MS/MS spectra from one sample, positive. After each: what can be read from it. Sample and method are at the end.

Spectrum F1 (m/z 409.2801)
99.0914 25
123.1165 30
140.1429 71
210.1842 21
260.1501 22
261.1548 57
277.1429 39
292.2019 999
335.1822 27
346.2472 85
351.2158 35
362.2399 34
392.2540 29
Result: Ion formula probably C21H37N4O4+. Estimated probability 0.69. Eluted at 6.5 min.
Chance of each structure for C21H36N4O4 [M+H]+: CCCCCCCCCC(=O)NC(Cc1cnc[nH]1)C(=O)NC(C(=O)O)C(C)C (in silico), p=0.13; none of these, p=0.87
Peak formulas, by exact mass: m/z 346.2472 C20H32N3O2+ (CH5NO2 lost); m/z 292.2019 C16H26N3O2+ (C5H11NO2 lost); m/z 261.1548 C10H21N4O4+ (C11H16 lost); m/z 140.1429 C9H18N+

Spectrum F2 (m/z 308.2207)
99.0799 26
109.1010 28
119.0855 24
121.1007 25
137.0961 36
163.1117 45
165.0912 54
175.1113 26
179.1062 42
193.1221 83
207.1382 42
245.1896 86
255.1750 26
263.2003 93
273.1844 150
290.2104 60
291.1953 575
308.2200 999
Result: Ion formula C18H30NO3+; adduct and structure open. Estimated probability 0.96. Eluted at 6.8 min.
Peak formulas, by exact mass: m/z 308.2200 precursor; m/z 291.1953 C18H27O3+ (NH3 lost); m/z 290.2104 C18H28NO2+ (H2O lost); m/z 273.1844 C18H25O2+ (H2O + NH3 lost); m/z 263.2003 C17H27O2+ (CH3NO lost); m/z 255.1750 C18H23O+ (2 H2O + NH3 lost); m/z 245.1896 C17H25O+ (CH5NO2 lost); m/z 207.1382 C13H19O2+ (C5H11NO lost); m/z 193.1221 C12H17O2+ (C6H13NO lost); m/z 179.1062 C11H15O2+ (C7H15NO lost); m/z 175.1113 C12H15O+ (C6H15NO2 lost); m/z 165.0912 C10H13O2+ (C8H17NO lost); m/z 163.1117 C11H15O+ (C7H15NO2 lost); m/z 137.0961 C9H13O+ (C9H17NO2 lost); m/z 121.1007 C9H13+ (C9H17NO3 lost); m/z 119.0855 C9H11+ (C9H19NO3 lost); m/z 109.1010 C8H13+ (C10H17NO3 lost); m/z 99.0799 C6H11O+

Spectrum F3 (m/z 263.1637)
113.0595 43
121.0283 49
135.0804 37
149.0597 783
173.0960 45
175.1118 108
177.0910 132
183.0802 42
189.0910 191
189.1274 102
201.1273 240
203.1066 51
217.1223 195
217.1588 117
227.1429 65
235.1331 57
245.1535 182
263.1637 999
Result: Ion formula C16H23O3+; adduct and structure open. Estimated probability 1.00. Eluted at 6.9 min.
Peak formulas, by exact mass: m/z 263.1637 precursor; m/z 245.1535 C16H21O2+ (H2O lost); m/z 235.1331 C14H19O3+ (C2H4 lost); m/z 227.1429 C16H19O+ (2 H2O lost); m/z 217.1588 C15H21O+ (CH2O2 lost); m/z 217.1223 C14H17O2+ (C2H6O lost); m/z 203.1066 C13H15O2+ (C3H8O lost); m/z 201.1273 C14H17O+ (C2H6O2 lost); m/z 189.1274 C13H17O+ (C3H6O2 lost); m/z 189.0910 C12H13O2+ (C4H10O lost); m/z 183.0802 C13H11O+ (C3H12O2 lost); m/z 177.0910 C11H13O2+ (C5H10O lost); m/z 175.1118 C12H15O+ (C4H8O2 lost); m/z 173.0960 C12H13O+ (C4H10O2 lost); m/z 149.0597 C9H9O2+ (C7H14O lost); m/z 135.0804 C9H11O+ (C7H12O2 lost); m/z 121.0283 C7H5O2+ (C9H18O lost); m/z 113.0595 C6H9O2+ (C10H14O lost)

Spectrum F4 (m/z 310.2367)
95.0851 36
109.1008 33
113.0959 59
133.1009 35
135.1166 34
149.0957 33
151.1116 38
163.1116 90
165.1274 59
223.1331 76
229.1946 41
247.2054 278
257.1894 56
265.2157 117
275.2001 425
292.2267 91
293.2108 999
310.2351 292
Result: Ion formula C18H32NO3+; adduct and structure open. Estimated probability 1.00. Eluted at 8.7 min.
Peak formulas, by exact mass: m/z 310.2351 precursor; m/z 293.2108 C18H29O3+ (NH3 lost); m/z 292.2267 C18H30NO2+ (H2O lost); m/z 275.2001 C18H27O2+ (H2O + NH3 lost); m/z 265.2157 C17H29O2+ (CH3NO lost); m/z 257.1894 C18H25O+ (2 H2O + NH3 lost); m/z 247.2054 C17H27O+ (CH5NO2 lost); m/z 229.1946 C17H25+ (CH7NO3 lost); m/z 223.1331 C13H19O3+ (C5H13N lost); m/z 165.1274 C11H17O+ (C7H15NO2 lost); m/z 163.1116 C11H15O+ (C7H17NO2 lost); m/z 113.0959 C7H13O+ (C11H19NO2 lost)

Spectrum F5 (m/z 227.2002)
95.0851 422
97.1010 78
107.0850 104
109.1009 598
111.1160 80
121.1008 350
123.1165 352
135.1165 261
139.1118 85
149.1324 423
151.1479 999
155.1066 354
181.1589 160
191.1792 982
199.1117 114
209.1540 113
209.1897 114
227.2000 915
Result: Ion formula C14H27O2+; adduct and structure open. Estimated probability 1.00. Eluted at 8.8 min.
Peak formulas, by exact mass: m/z 227.2000 precursor; m/z 209.1897 C14H25O+ (H2O lost); m/z 191.1792 C14H23+ (2 H2O lost); m/z 181.1589 C12H21O+ (C2H6O lost); m/z 155.1066 C9H15O2+ (C5H12 lost); m/z 151.1479 C11H19+ (C3H8O2 lost); m/z 149.1324 C11H17+ (C3H10O2 lost); m/z 139.1118 C9H15O+ (C5H12O lost); m/z 123.1165 C9H15+ (C5H12O2 lost); m/z 121.1008 C9H13+ (C5H14O2 lost); m/z 111.1160 C8H15+ (C6H12O2 lost); m/z 109.1009 C8H13+ (C6H14O2 lost); m/z 107.0850 C8H11+ (C6H16O2 lost); m/z 97.1010 C7H13+ (C7H14O2 lost); m/z 95.0851 C7H11+ (C7H16O2 lost)

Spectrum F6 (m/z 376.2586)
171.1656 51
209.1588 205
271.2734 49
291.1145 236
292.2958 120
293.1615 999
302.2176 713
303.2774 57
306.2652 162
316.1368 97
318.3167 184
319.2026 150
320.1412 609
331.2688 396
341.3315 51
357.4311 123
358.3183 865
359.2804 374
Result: Unassigned. Eluted at 10.2 min.

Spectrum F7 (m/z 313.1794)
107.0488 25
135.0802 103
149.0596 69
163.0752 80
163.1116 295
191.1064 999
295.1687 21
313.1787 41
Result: Ion formula C20H25O3+; adduct and structure open. Estimated probability 1.00. Eluted at 14.4 min.
Peak formulas, by exact mass: m/z 313.1787 precursor; m/z 191.1064 C12H15O2+ (C8H10O lost); m/z 163.1116 C11H15O+ (C9H10O2 lost); m/z 163.0752 C10H11O2+ (C10H14O lost); m/z 149.0596 C9H9O2+ (C11H16O lost); m/z 135.0802 C9H11O+ (C11H14O2 lost)

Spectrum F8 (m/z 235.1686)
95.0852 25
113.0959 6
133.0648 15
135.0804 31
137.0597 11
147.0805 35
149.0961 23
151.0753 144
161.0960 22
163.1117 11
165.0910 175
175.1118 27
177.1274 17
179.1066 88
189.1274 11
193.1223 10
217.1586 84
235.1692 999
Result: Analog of Cashmeran (CC1C(C)(C)C2=C(C(=O)CCC2)C1(C)C); mass difference +27.9949, +CO. So [M+H]+ of C15H22O2. The scaffold is a hypothesis. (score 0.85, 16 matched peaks). Eluted at 14.8 min.
Peak formulas, by exact mass: m/z 235.1692 precursor; m/z 217.1586 C15H21O+ (H2O lost); m/z 193.1223 C12H17O2+ (C3H6 lost); m/z 189.1274 C13H17O+ (C2H6O lost); m/z 179.1066 C11H15O2+ (C4H8 lost); m/z 177.1274 C12H17O+ (C3H6O lost); m/z 175.1118 C12H15O+ (C3H8O lost); m/z 165.0910 C10H13O2+ (C5H10 lost); m/z 163.1117 C11H15O+ (C4H8O lost); m/z 161.0960 C11H13O+ (C4H10O lost); m/z 151.0753 C9H11O2+ (C6H12 lost); m/z 149.0961 C10H13O+ (C5H10O lost); m/z 147.0805 C10H11O+ (C5H12O lost); m/z 137.0597 C8H9O2+ (C7H14 lost); m/z 135.0804 C9H11O+ (C6H12O lost); m/z 133.0648 C9H9O+ (C6H14O lost); m/z 95.0852 C7H11+ (C8H12O2 lost)

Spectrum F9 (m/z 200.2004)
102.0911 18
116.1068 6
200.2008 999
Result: Ion C12H26NO+, likely [M+H]+ of C12H25NO; structure open. Estimated probability 0.96. Eluted at 14.8 min.
Chance of each structure for C12H25NO [M+H]+: Dodecanamide, CCCCCCCCCCCC(N)=O, p=0.16; N,N-Dimethyldecanamide, CCCCCCCCCC(=O)N(C)C, p=0.05; none of these, p=0.79
Peak formulas, by exact mass: m/z 200.2008 precursor; m/z 116.1068 C6H14NO+ (C6H12 lost); m/z 102.0911 C5H12NO+ (C7H14 lost)

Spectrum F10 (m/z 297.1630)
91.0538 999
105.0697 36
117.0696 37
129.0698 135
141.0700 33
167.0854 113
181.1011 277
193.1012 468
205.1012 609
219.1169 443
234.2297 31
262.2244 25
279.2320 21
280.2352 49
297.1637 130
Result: Ion formula C23H21+; adduct and structure open. Estimated probability 0.94. Eluted at 15.4 min.
Peak formulas, by exact mass: m/z 297.1637 precursor; m/z 219.1169 C17H15+ (C6H6 lost); m/z 205.1012 C16H13+ (C7H8 lost); m/z 193.1012 C15H13+ (C8H8 lost); m/z 181.1011 C14H13+ (C9H8 lost); m/z 167.0854 C13H11+ (C10H10 lost); m/z 129.0698 C10H9+ (C13H12 lost); m/z 91.0538 C7H7+

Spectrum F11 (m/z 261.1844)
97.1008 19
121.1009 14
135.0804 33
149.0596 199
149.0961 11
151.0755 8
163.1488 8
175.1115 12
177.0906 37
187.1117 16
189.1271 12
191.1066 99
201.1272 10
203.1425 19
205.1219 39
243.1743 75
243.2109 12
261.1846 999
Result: Ion formula C17H25O2+; adduct and structure open. Estimated probability 0.98. Eluted at 17.6 min.
Peak formulas, by exact mass: m/z 261.1846 precursor; m/z 243.1743 C17H23O+ (H2O lost); m/z 205.1219 C13H17O2+ (C4H8 lost); m/z 203.1425 C14H19O+ (C3H6O lost); m/z 201.1272 C14H17O+ (C3H8O lost); m/z 191.1066 C12H15O2+ (C5H10 lost); m/z 189.1271 C13H17O+ (C4H8O lost); m/z 187.1117 C13H15O+ (C4H10O lost); m/z 177.0906 C11H13O2+ (C6H12 lost); m/z 175.1115 C12H15O+ (C5H10O lost); m/z 163.1488 C12H19+ (C5H6O2 lost); m/z 149.0961 C10H13O+ (C7H12O lost); m/z 149.0596 C9H9O2+ (C8H16 lost); m/z 135.0804 C9H11O+ (C8H14O lost); m/z 121.1009 C9H13+ (C8H12O2 lost); m/z 97.1008 C7H13+ (C10H12O2 lost)

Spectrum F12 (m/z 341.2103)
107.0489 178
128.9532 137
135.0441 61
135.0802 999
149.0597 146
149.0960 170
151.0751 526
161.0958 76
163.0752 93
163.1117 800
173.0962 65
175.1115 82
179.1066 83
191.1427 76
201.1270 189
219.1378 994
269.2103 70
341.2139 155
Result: Ion formula C22H29O3+; adduct and structure open. Estimated probability 1.00. Eluted at 17.7 min.
Peak formulas, by exact mass: m/z 341.2139 precursor; m/z 219.1378 C14H19O2+ (C8H10O lost); m/z 201.1270 C14H17O+ (C8H12O2 lost); m/z 191.1427 C13H19O+ (C9H10O2 lost); m/z 179.1066 C11H15O2+ (C11H14O lost); m/z 175.1115 C12H15O+ (C10H14O2 lost); m/z 173.0962 C12H13O+ (C10H16O2 lost); m/z 163.1117 C11H15O+ (C11H14O2 lost); m/z 163.0752 C10H11O2+ (C12H18O lost); m/z 161.0958 C11H13O+ (C11H16O2 lost); m/z 151.0751 C9H11O2+ (C13H18O lost); m/z 149.0960 C10H13O+ (C12H16O2 lost); m/z 149.0597 C9H9O2+ (C13H20O lost); m/z 135.0802 C9H11O+; m/z 135.0441 C8H7O2+; m/z 107.0489 C7H7O+

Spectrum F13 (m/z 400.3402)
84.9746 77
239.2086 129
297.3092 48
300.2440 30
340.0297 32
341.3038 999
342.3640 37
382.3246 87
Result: Ion formula C23H46NO4+; adduct and structure open. Estimated probability 0.98. Eluted at 18.5 min.
Peak formulas, by exact mass: m/z 341.3038 C21H41O3+ (C2H5NO lost)

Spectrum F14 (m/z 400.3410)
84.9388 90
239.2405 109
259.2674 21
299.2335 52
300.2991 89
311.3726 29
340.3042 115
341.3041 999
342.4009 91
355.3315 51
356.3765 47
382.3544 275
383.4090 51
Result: Ion formula C23H46NO4+; adduct and structure open. Estimated probability 0.98. Eluted at 19.5 min.
Peak formulas, by exact mass: m/z 341.3041 C21H41O3+ (C2H5NO lost)

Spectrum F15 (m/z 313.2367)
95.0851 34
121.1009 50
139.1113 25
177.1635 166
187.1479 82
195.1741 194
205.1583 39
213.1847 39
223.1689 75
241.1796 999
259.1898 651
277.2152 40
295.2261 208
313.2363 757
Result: Ion formula probably C18H33O4+. Estimated probability 0.67. Eluted at 20.5 min.
Chance of each structure for C18H32O4 [M+H]+: 1,6-dioxacycloicosane-7,20-dione, O=C1CCCCCCCCCCCCC(=O)OCCCCO1, p=0.38; none of these, p=0.62
Peak formulas, by exact mass: m/z 313.2363 precursor; m/z 295.2261 C18H31O3+ (H2O lost); m/z 259.1898 C14H27O4+ (C4H6 lost); m/z 241.1796 C14H25O3+ (C4H8O lost); m/z 223.1689 C14H23O2+ (C4H10O2 lost); m/z 195.1741 C13H23O+ (C5H10O3 lost); m/z 177.1635 C13H21+ (C5H12O4 lost); m/z 121.1009 C9H13+ (C9H20O4 lost)

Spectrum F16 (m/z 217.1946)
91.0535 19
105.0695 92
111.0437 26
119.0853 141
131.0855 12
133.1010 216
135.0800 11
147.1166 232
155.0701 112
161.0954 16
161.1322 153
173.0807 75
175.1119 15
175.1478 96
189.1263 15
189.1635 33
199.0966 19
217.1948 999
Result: Ion formula C16H25+; adduct and structure open. Estimated probability 1.00. Eluted at 21.8 min.
Peak formulas, by exact mass: m/z 217.1948 precursor; m/z 189.1635 C14H21+ (C2H4 lost); m/z 175.1478 C13H19+ (C3H6 lost); m/z 161.1322 C12H17+ (C4H8 lost); m/z 147.1166 C11H15+ (C5H10 lost); m/z 133.1010 C10H13+ (C6H12 lost); m/z 131.0855 C10H11+ (C6H14 lost); m/z 119.0853 C9H11+ (C7H14 lost); m/z 105.0695 C8H9+ (C8H16 lost); m/z 91.0535 C7H7+ (C9H18 lost)

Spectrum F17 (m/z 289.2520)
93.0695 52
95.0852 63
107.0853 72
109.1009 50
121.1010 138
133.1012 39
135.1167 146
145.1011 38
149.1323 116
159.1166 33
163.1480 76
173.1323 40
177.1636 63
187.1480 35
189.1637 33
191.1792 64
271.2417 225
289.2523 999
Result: Ion C20H33O+, likely [M+H]+ of C20H32O; structure open. Estimated probability 0.80. Eluted at 23.2 min.
Peak formulas, by exact mass: m/z 289.2523 precursor; m/z 271.2417 C20H31+ (H2O lost); m/z 191.1792 C14H23+ (C6H10O lost); m/z 189.1637 C14H21+ (C6H12O lost); m/z 187.1480 C14H19+ (C6H14O lost); m/z 177.1636 C13H21+ (C7H12O lost); m/z 173.1323 C13H17+ (C7H16O lost); m/z 163.1480 C12H19+ (C8H14O lost); m/z 159.1166 C12H15+ (C8H18O lost); m/z 149.1323 C11H17+ (C9H16O lost); m/z 145.1011 C11H13+ (C9H20O lost); m/z 135.1167 C10H15+ (C10H18O lost); m/z 133.1012 C10H13+ (C10H20O lost); m/z 121.1010 C9H13+ (C11H20O lost); m/z 109.1009 C8H13+ (C12H20O lost); m/z 107.0853 C8H11+ (C12H22O lost); m/z 95.0852 C7H11+ (C13H22O lost); m/z 93.0695 C7H9+ (C13H24O lost)

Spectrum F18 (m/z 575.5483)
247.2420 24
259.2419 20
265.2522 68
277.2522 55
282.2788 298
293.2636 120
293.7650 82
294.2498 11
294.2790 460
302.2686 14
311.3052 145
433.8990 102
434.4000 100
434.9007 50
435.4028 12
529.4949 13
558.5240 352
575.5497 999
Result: Ion C37H71N2O2+, likely [M+H]+ of C37H70N2O2; structure open. Estimated probability 0.93. Eluted at 24.4 min.
Chance of each structure for C37H70N2O2 [M+H]+: CCCCCCCCC=CCCCCCCCC(=O)NCC(CCCCCCC=CCCCCCCCC)C(N)=O (in silico), p=0.09; N-[[[(E)-octadec-9-enoyl]amino]methyl]octadec-9-enamide, CCCCCCCCC=CCCCCCCCC(=O)NCNC(=O)CCCCCCCC=CCCCCCCCC, p=0.09; 19-[[(Z)-octadec-9-enoyl]amino]nonadec-9-enamide, CCCCCCCCC=CCCCCCCCC(=O)NCCCCCCCCCC=CCCCCCCCC(N)=O, p=0.08; none of these, p=0.74
Peak formulas, by exact mass: m/z 575.5497 precursor; m/z 558.5240 C37H68NO2+ (NH3 lost); m/z 434.4000 C28H52NO2+ (C9H19N lost); m/z 311.3052 C19H39N2O+; m/z 294.2790 C19H36NO+; m/z 282.2788 C18H36NO+; m/z 277.2522 C19H33O+; m/z 265.2522 C18H33O+; m/z 259.2419 C19H31+; m/z 247.2420 C18H31+

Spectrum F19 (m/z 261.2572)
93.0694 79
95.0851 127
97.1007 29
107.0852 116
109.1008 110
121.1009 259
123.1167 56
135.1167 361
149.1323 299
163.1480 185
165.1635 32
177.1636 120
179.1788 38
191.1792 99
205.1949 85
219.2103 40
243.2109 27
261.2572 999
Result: Ion formula C19H33+; adduct and structure open. Class: Unsaturated hydrocarbons. Estimated probability 1.00. Eluted at 28.3 min.
Peak formulas, by exact mass: m/z 261.2572 precursor; m/z 219.2103 C16H27+ (C3H6 lost); m/z 205.1949 C15H25+ (C4H8 lost); m/z 191.1792 C14H23+ (C5H10 lost); m/z 179.1788 C13H23+ (C6H10 lost); m/z 177.1636 C13H21+ (C6H12 lost); m/z 165.1635 C12H21+ (C7H12 lost); m/z 163.1480 C12H19+ (C7H14 lost); m/z 149.1323 C11H17+ (C8H16 lost); m/z 135.1167 C10H15+ (C9H18 lost); m/z 123.1167 C9H15+ (C10H18 lost); m/z 121.1009 C9H13+ (C10H20 lost); m/z 109.1008 C8H13+ (C11H20 lost); m/z 107.0852 C8H11+ (C11H22 lost); m/z 97.1007 C7H13+ (C12H20 lost); m/z 95.0851 C7H11+ (C12H22 lost); m/z 93.0694 C7H9+ (C12H24 lost)

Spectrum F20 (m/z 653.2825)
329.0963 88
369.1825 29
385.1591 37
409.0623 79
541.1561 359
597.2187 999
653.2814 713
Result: Level 4: C36H39F3N2O6 | [M+H]+. Eluted at 28.4 min.
Peak formulas, by exact mass: m/z 653.2814 precursor; m/z 597.2187 C32H32F3N2O6+ (C4H8 lost); m/z 541.1561 C28H24F3N2O6+ (C8H16 lost)

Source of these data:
Source: Homo sapiens
Instrument: LTQ Orbitrap Velos
Preparation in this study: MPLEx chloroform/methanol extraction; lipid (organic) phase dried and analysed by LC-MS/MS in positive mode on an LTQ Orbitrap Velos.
Run details: time: 18 hours; method: lipidomics, positive mode; material: Calu-3 2B4 cells; treatment: mock infection
Dataset: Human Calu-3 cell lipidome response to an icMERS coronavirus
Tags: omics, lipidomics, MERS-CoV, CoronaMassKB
